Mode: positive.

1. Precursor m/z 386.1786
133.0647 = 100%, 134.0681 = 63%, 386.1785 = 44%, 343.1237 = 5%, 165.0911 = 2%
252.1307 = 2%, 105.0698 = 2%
Not annotated. Retention 5.1 min.

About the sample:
Species: Homo sapiens
Instrument: Q Exactive
Extract: methanol-water (1:1)
Material: tooth powder
Clinical group: no disease reported
Method: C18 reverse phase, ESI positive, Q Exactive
Project: phase2 1000 teeth
Repository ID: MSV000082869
